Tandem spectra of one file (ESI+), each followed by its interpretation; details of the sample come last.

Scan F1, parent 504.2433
55.055:30 = C4H7+
67.055:49 = C5H7+
69.034:41 = C4H5O+
69.071:26 = C5H9+
79.055:58 = C6H7+
81.034:25 = C5H5O+
81.070:97 = C6H9+
83.050:26 = C5H7O+
85.029:61 = C4H5O2+
87.008:28 = C3H3O3+
91.055:81 = C7H7+
93.070:75 = C7H9+
95.049:39 = C6H7O+
95.086:81 = C7H11+
97.029:27 = C5H5O2+
105.070:82 = C8H9+
107.086:46 = C8H11+
109.065:30 = C7H9O+
109.101:26 = C8H13+
119.086:79 = C9H11+
121.101:27 = C9H13+
127.039:27 = C6H7O3+
131.086:28 = C10H11+
133.101:42 = C10H13+
135.117:23 = C10H15+
161.132:100 = C12H17+
221.154:40 = C14H21O2+
239.163:29
-> Ion C23H38NO11+, likely [M+NH4]+ of C23H34O11; structure open. Energy setting: 27.5.

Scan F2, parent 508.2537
69.034:6 = C4H5O+
81.070:4 = C6H9+
85.029:20 = C4H5O2+
97.029:6 = C5H5O2+
105.070:4
131.049:5 = C9H7O+
137.060:23 = C8H9O2+
145.065:9 = C10H9O+
145.101:17 = C11H13+
163.075:3
173.096:30 = C12H13O+
205.122:100 = C13H17O2+
-> Ion C26H38NO9+, likely [M+NH4]+ of C26H34O9; structure open. Energy setting: 27.5.

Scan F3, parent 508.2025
69.034:7 = C4H5O+
85.029:27 = C4H5O2+
97.029:9 = C5H5O2+
105.070:12 = C8H9+
119.086:10 = C9H11+
129.070:6 = C10H9+
131.085:11 = C10H11+
142.078:10 = C11H10+•
145.101:10 = C11H13+
147.117:28 = C11H15+
157.101:18 = C12H13+
159.080:19 = C11H11O+
159.117:41 = C12H15+
160.088:7
169.101:11 = C13H13+
172.088:71 = C12H12O+•
173.096:13 = C12H13O+
174.104:25 = C12H14O+•
175.112:72 = C12H15O+
185.096:16 = C13H13O+
187.112:62 = C13H15O+
188.083:6
203.106:12 = C13H15O2+
213.091:32 = C14H13O2+
231.101:31 = C14H15O3+
249.112:100 = C14H17O4+
293.101:10
329.122:8
-> Ion C21H34NO13+, likely [M+NH4]+ of C21H30O13; structure open. Energy setting: 27.5.

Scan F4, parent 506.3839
55.055:5 = C4H7+
67.055:6 = C5H7+
69.071:8 = C5H9+
79.055:6 = C6H7+
81.070:11 = C6H9+
91.055:9 = C7H7+
93.070:19 = C7H9+
95.049:5 = C6H7O+
95.086:12 = C7H11+
105.070:70 = C8H9+
107.086:10 = C8H11+
109.065:4
109.101:10 = C8H13+
117.070:6 = C9H9+
119.086:100 = C9H11+
121.101:8 = C9H13+
123.117:4
133.101:11 = C10H13+
135.080:14 = C9H11O+
135.117:4 = C10H15+
145.101:4 = C11H13+
147.117:10 = C11H15+
159.116:4 = C12H15+
161.132:5 = C12H17+
203.179:17 = C15H23+
219.174:7 = C15H23O+
235.169:4
-> Ion C30H52NO5+, likely [M+NH4]+ of C30H48O5; structure open. Energy setting: 27.5.

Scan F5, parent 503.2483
69.034:4
81.070:7 = C6H9+
105.070:4 = C8H9+
107.086:18 = C8H11+
109.065:6 = C7H9O+
109.101:5 = C8H13+
121.101:12 = C9H13+
122.072:3
133.101:100 = C10H13+
135.080:14 = C9H11O+
137.096:65 = C9H13O+
149.132:13 = C11H17+
173.132:5 = C13H17+
191.143:31 = C13H19O+
209.153:19 = C13H21O2+
-> The ion is C24H39O11+. Class: Fatty Acyls. Energy setting: 27.5.

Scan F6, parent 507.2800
55.055:8 = C4H7+
57.034:10 = C3H5O+
67.055:6 = C5H7+
69.034:21 = C4H5O+
69.071:17 = C5H9+
71.050:5 = C4H7O+
73.029:10 = C3H5O2+
79.055:5 = C6H7+
81.070:30 = C6H9+
83.086:12 = C6H11+
85.029:24 = C4H5O2+
85.065:9 = C5H9O+
93.070:19 = C7H9+
95.086:45 = C7H11+
97.029:13 = C5H5O2+
99.081:9 = C6H11O+
107.086:41 = C8H11+
109.101:15 = C8H13+
121.101:60 = C9H13+
125.096:51 = C8H13O+
127.039:5 = C6H7O3+
133.049:5 = C5H9O4+
135.117:21 = C10H15+
137.132:24 = C10H17+
149.133:7 = C11H17+
177.163:100 = C13H21+
195.174:41 = C13H23O+
213.185:42 = C13H25O2+
-> The ion is C24H43O11+. Energy setting: 27.5.

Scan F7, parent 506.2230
55.019:9 = C3H3O+
57.034:18 = C3H5O+
61.029:14 = C2H5O2+
69.034:27 = C4H5O+
71.013:3 = C3H3O2+
73.029:77 = C3H5O2+
85.029:48 = C4H5O2+
97.029:38 = C5H5O2+
103.054:14
105.070:7
107.049:15
115.039:19 = C5H7O3+
127.039:15 = C6H7O3+
133.050:14 = C5H9O4+
135.080:15
139.039:5
145.049:10 = C6H9O4+
154.062:77
163.075:44 = C10H11O2+
180.078:7
195.101:100 = C11H15O3+
-> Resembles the [M+NH4]+ spectrum of Gaultherin (COC(=O)c1ccccc1OC1OC(COC2OCC(O)C(O)C2O)C(O)C(O)C1O, m/z 464.1763); the precursor differs by +C3H6. That gives C22H32O12 ([M+NH4]+). The scaffold is a hypothesis. Energy setting: 27.5.

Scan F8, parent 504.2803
57.034:7 = C3H5O+
61.029:8 = C2H5O2+
69.034:22 = C4H5O+
70.066:7 = C4H8N+
81.034:8 = C5H5O+
81.070:9 = C6H9+
85.029:31 = C4H5O2+
87.045:7 = C4H7O2+
88.040:12 = C3H6NO2+
93.070:9 = C7H9+
95.086:8 = C7H11+
97.029:13 = C5H5O2+
105.070:13 = C8H9+
107.086:8 = C8H11+
119.086:9 = C9H11+
127.039:7 = C6H7O3+
131.085:6 = C10H11+
133.101:7 = C10H13+
147.117:7 = C11H15+
159.117:6 = C12H15+
232.170:7 = C15H22NO+
234.184:8
236.129:7 = C13H18NO3+
250.179:8
324.216:9 = C18H30NO4+
396.238:6 = C21H34NO6+
486.269:55 = C24H40NO9+ (loss of H2O)
504.279:100 = C24H42NO10+ precursor
-> Tentative composition C24H42NO10+. Energy setting: 27.5.

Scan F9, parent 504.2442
55.055:12 = C4H7+
67.055:13 = C5H7+
79.055:20 = C6H7+
81.070:26 = C6H9+
85.029:13 = C4H5O2+
91.055:43 = C7H7+
93.070:31 = C7H9+
95.086:28 = C7H11+
105.070:58 = C8H9+
107.086:21 = C8H11+
109.065:14 = C7H9O+
117.070:37 = C9H9+
119.086:100 = C9H11+
121.101:20 = C9H13+
129.070:11 = C10H9+
131.086:14 = C10H11+
133.101:47 = C10H13+
143.085:17 = C11H11+
147.080:14 = C10H11O+
147.117:11 = C11H15+
159.117:30 = C12H15+
161.096:18 = C11H13O+
161.132:40 = C12H17+
203.143:52 = C14H19O+
221.153:31 = C14H21O2+
285.184:16
331.190:12 = C20H27O4+
367.212:24 = C20H31O6+
-> Ion C23H38NO11+, likely [M+NH4]+ of C23H34O11; structure open. Energy setting: 27.5.

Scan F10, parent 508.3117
55.019:24 = C3H3O+
55.055:29 = C4H7+
57.034:35 = C3H5O+
61.029:18 = C2H5O2+
67.055:26 = C5H7+
69.034:40 = C4H5O+
69.071:20 = C5H9+
73.029:31 = C3H5O2+
81.070:63 = C6H9+
83.086:26 = C6H11+
85.029:100 = C4H5O2+
93.070:18 = C7H9+
95.086:76 = C7H11+
97.029:47 = C5H5O2+
97.102:41 = C7H13+
107.086:15 = C8H11+
109.101:88 = C8H13+
115.039:19 = C5H7O3+
123.117:85 = C9H15+
127.039:18 = C6H7O3+
133.049:15 = C5H9O4+
137.060:14 = C8H9O2+
137.133:30 = C10H17+
145.049:16 = C6H9O4+
173.096:14 = C12H13O+
179.179:49 = C13H23+
197.190:76 = C13H25O+
205.122:50 = C13H17O2+
-> Ion C24H46NO10+, likely [M+NH4]+ of C24H42O10; structure open. Energy setting: 27.5.

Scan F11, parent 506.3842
55.055:19 = C4H7+
67.055:28 = C5H7+
69.071:35 = C5H9+
79.055:25 = C6H7+
81.070:66 = C6H9+
91.055:37 = C7H7+
93.070:61 = C7H9+
95.086:70 = C7H11+
105.070:84 = C8H9+
107.086:62 = C8H11+
109.065:31 = C7H9O+
109.101:43 = C8H13+
119.086:100 = C9H11+
121.065:20 = C8H9O+
121.101:41 = C9H13+
123.081:19 = C8H11O+
131.085:26 = C10H11+
133.101:43 = C10H13+
135.080:45 = C9H11O+
135.117:24 = C10H15+
145.101:85 = C11H13+
147.117:33 = C11H15+
159.117:63 = C12H15+
163.112:21 = C11H15O+
201.164:40
203.179:23
219.174:54
235.169:63
-> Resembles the [M+NH4]+ spectrum of Zizyberanalic acid (C=C(C)C1CCC2(C(=O)O)CCC3(C)C(CCC4C5(C)C(C=O)C(O)C(C)(C)C5CCC43C)C12, m/z 488.3734); the precursor differs by +H2O. Ion formula C30H52NO5+. The formula is firmer than the structure. Energy setting: 27.5.

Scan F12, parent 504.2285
55.019:12 = C3H3O+
57.034:25 = C3H5O+
61.029:17 = C2H5O2+
69.034:37 = C4H5O+
71.013:4 = C3H3O2+
73.029:59 = C3H5O2+
85.029:100 = C4H5O2+
87.045:7 = C4H7O2+
91.039:5 = C3H7O3+
97.029:57 = C5H5O2+
99.044:5 = C5H7O2+
109.029:9 = C6H5O2+
115.039:29 = C5H7O3+
120.081:47
121.084:11
127.039:26 = C6H7O3+
133.049:33 = C5H9O4+
145.049:34 = C6H9O4+
157.049:5 = C7H9O4+
163.060:16 = C6H11O5+
166.086:10 = C9H12NO2+
211.060:4 = C10H11O5+
223.117:10 = C9H19O6+
229.070:5 = C10H13O6+
247.082:7 = C10H15O7+
259.081:7 = C11H15O7+
265.092:11 = C10H17O8+
295.102:14 = C11H19O9+
-> The ion is C19H38NO14+. Class: Organooxygen compounds. Energy setting: 27.5.

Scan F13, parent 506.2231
57.034:33 = C3H5O+
59.050:5 = C3H7O+
60.045:5
69.034:75 = C4H5O+
73.029:9 = C3H5O2+
85.029:56 = C4H5O2+
87.044:44 = C4H7O2+
97.029:45 = C5H5O2+
103.055:14 = C8H7+
105.070:7 = C8H9+
107.049:28 = C7H7O+
115.039:47 = C5H7O3+
133.049:36 = C5H9O4+
135.081:19 = C9H11O+
139.039:3
145.049:5 = C6H9O4+
154.062:77 = C8H10O3+•
163.075:49 = C10H11O2+
167.070:5 = C9H11O3+
195.101:100 = C11H15O3+
-> The ion is C22H36NO12+. Class: Organooxygen compounds. Energy setting: 27.5.

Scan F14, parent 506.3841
67.055:30 = C5H7+
69.071:39 = C5H9+
79.055:32 = C6H7+
81.070:87 = C6H9+
91.055:44 = C7H7+
93.070:85 = C7H9+
95.086:88 = C7H11+
105.070:93 = C8H9+
107.086:100 = C8H11+
109.101:54 = C8H13+
119.086:96 = C9H11+
121.101:76 = C9H13+
131.085:31 = C10H11+
133.101:66 = C10H13+
135.080:20 = C9H11O+
135.117:40 = C10H15+
145.101:75 = C11H13+
147.117:33 = C11H15+
159.117:60 = C12H15+
161.096:18 = C11H13O+
161.133:25 = C12H17+
165.091:18 = C10H13O2+
189.164:20 = C14H21+
191.180:19 = C14H23+
201.164:62 = C15H21+
219.175:68 = C15H23O+
235.168:23
237.184:22 = C15H25O2+
-> The ion is C30H52NO5+. Energy setting: 27.5.

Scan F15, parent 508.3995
55.055:6 = C4H7+
67.055:9 = C5H7+
69.071:17 = C5H9+
79.055:8 = C6H7+
81.070:45 = C6H9+
91.055:8 = C7H7+
93.070:43 = C7H9+
95.086:30 = C7H11+
105.070:20 = C8H9+
107.086:28 = C8H11+
109.101:20 = C8H13+
119.086:22 = C9H11+
121.101:100 = C9H13+
123.117:18 = C9H15+
133.101:12 = C10H13+
135.117:26 = C10H15+
145.101:7 = C11H13+
147.117:13 = C11H15+
149.132:30 = C11H17+
159.116:8 = C12H15+
161.132:9 = C12H17+
175.148:15 = C13H19+
201.163:8 = C15H21+
203.179:20 = C15H23+
205.195:50 = C15H25+
219.174:10 = C15H23O+
221.190:22 = C15H25O+
237.184:12
-> Ion C30H54NO5+, likely [M+NH4]+ of C30H50O5; structure open. Energy setting: 27.5.
Ranked candidates for C30H50O5 [M+NH4]+: C=C(C)C1CCC2(C)C(CCC3C(C4(C)CCC(O)(C(C)(C)O)O4)CCC32C)C1(C)CCC(=O)O 11%; C=C(C)C(CCC(C)(O)C1CCC2(C)C1CCC1C(C)(CCC(=O)O)C(C(=C)C)CCC12C)OO 8%; other 81%

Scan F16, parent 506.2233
55.055:7 = C4H7+
57.034:36 = C3H5O+
61.029:10 = C2H5O2+
67.055:9 = C5H7+
69.034:33 = C4H5O+
69.071:10 = C5H9+
73.029:69 = C3H5O2+
79.055:10 = C6H7+
81.070:21 = C6H9+
85.029:39 = C4H5O2+
91.055:16 = C7H7+
93.070:16 = C7H9+
95.086:13 = C7H11+
97.029:37 = C5H5O2+
105.070:20 = C8H9+
107.049:75 = C7H7O+
107.086:10 = C8H11+
109.102:9 = C8H13+
115.039:21 = C5H7O3+
119.086:10 = C9H11+
127.039:9 = C6H7O3+
133.101:12 = C10H13+
135.080:28 = C9H11O+
137.060:14 = C8H9O2+
145.050:8 = C6H9O4+
163.075:80 = C10H11O2+
167.070:10 = C9H11O3+
195.101:100 = C11H15O3+
-> Ion C22H36NO12+, likely [M+NH4]+ of C22H32O12; structure open. Class: Organooxygen compounds. Energy setting: 27.5.
Ranked candidates for C22H32O12 [M+NH4]+: C=CCc1cc(OC)c(OC2OC(COC3OCC(O)C(O)C3O)C(O)C(O)C2O)c(OC)c1 (in silico) 12%; other 88%

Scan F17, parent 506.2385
85.029:6 = C4H5O2+
196.051:6
197.060:7 = C13H9O2+
207.044:21
211.075:16 = C14H11O2+
221.060:7 = C15H9O2+
223.075:3
225.091:6 = C15H13O2+
226.099:3
235.111:4
239.070:52 = C15H11O3+
242.057:11 = C14H10O4+•
253.085:9
254.093:12
257.080:60 = C15H13O4+
263.106:9
271.096:23
285.111:4
286.119:100 = C17H18O4+•
295.132:9
327.158:10
-> Ion C26H36NO9+, likely [M+NH4]+ of C26H32O9; structure open. Energy setting: 27.5.

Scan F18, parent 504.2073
57.034:7 = C3H5O+
69.034:28 = C4H5O+
81.034:21 = C5H5O+
85.029:69 = C4H5O2+
97.029:40 = C5H5O2+
99.044:47 = C5H7O2+
103.039:71 = C4H7O3+
105.070:10 = C8H9+
107.049:14 = C7H7O+
107.086:12 = C8H11+
109.029:48 = C6H5O2+
121.101:10 = C9H13+
127.039:100 = C6H7O3+
133.101:27 = C10H13+
134.104:8
135.081:8 = C9H11O+
137.059:12 = C8H9O2+
137.096:13 = C9H13O+
145.049:33 = C6H9O4+
145.065:9 = C10H9O+
147.044:11 = C9H7O2+
149.132:8 = C11H17+
151.112:8 = C10H15O+
163.060:24 = C6H11O5+
163.075:8 = C10H11O2+
181.086:15 = C10H13O3+
191.143:14 = C13H19O+
209.153:16 = C13H21O2+
-> Ion C22H34NO12+, likely [M+NH4]+ of C22H30O12; structure open. Energy setting: 27.5.

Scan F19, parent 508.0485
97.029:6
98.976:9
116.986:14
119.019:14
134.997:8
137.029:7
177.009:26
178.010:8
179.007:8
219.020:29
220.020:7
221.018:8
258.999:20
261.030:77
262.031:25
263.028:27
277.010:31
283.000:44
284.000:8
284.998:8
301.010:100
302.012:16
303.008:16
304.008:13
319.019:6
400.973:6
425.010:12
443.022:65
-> Not annotated. Energy setting: 27.5.

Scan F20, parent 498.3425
55.055:19 = C4H7+
67.055:12 = C5H7+
69.071:6 = C5H9+
71.050:16 = C4H7O+
79.055:55 = C6H7+
81.070:43 = C6H9+
83.050:7 = C5H7O+
83.086:5 = C6H11+
85.065:4
91.055:24 = C7H7+
93.070:25 = C7H9+
95.049:12 = C6H7O+
95.086:13 = C7H11+
97.065:4 = C6H9O+
97.101:5 = C7H13+
105.070:22 = C8H9+
107.086:100 = C8H11+
109.065:9 = C7H9O+
109.102:5 = C8H13+
117.070:6 = C9H9+
119.086:15 = C9H11+
121.101:8 = C9H13+
125.096:29 = C8H13O+
131.086:9 = C10H11+
133.101:10 = C10H13+
135.117:9 = C10H15+
145.101:7 = C11H13+
159.117:6 = C12H15+
-> Ion C27H48NO7+, likely [M+NH4]+ of C27H44O7; structure open. Energy setting: 27.5.

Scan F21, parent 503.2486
69.034:11 = C4H5O+
69.071:10 = C5H9+
81.070:14 = C6H9+
83.050:13 = C5H7O+
85.029:9 = C4H5O2+
93.070:10 = C7H9+
95.086:24 = C7H11+
105.070:9 = C8H9+
107.086:44 = C8H11+
109.065:11 = C7H9O+
109.101:16 = C8H13+
119.085:7 = C9H11+
121.101:43 = C9H13+
123.080:7 = C8H11O+
125.096:17 = C8H13O+
133.101:27 = C10H13+
135.080:18 = C9H11O+
135.117:7 = C10H15+
137.096:16 = C9H13O+
147.117:8 = C11H15+
149.096:13 = C10H13O+
149.132:27 = C11H17+
151.112:100 = C10H15O+
163.148:10 = C12H19+
165.127:10
173.132:20 = C13H17+
191.143:67 = C13H19O+
209.153:93 = C13H21O2+
-> The ion is C24H39O11+. Energy setting: 27.5.

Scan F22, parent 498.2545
55.019:8 = C3H3O+
57.034:17 = C3H5O+
59.050:4 = C3H7O+
61.029:8 = C2H5O2+
67.055:6 = C5H7+
69.034:20 = C4H5O+
69.071:23 = C5H9+
71.013:3
73.029:28 = C3H5O2+
81.034:4
81.070:24 = C6H9+
85.029:38 = C4H5O2+
87.045:4
95.049:4
95.086:6 = C7H11+
97.029:25 = C5H5O2+
107.086:7 = C8H11+
109.101:15 = C8H13+
115.039:11 = C5H7O3+
123.117:100 = C9H15+
127.039:9 = C6H7O3+
133.050:13 = C5H9O4+
145.049:7 = C6H9O4+
151.112:24 = C10H15O+
169.122:26 = C10H17O2+
283.153:5
301.164:4 = C15H25O6+
313.164:4
-> Ion C21H40NO12+, likely [M+NH4]+ of C21H36O12; structure open. Energy setting: 27.5.

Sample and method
Organism listed for the study: Illicium henryi
Instrument: Q Exactive
Data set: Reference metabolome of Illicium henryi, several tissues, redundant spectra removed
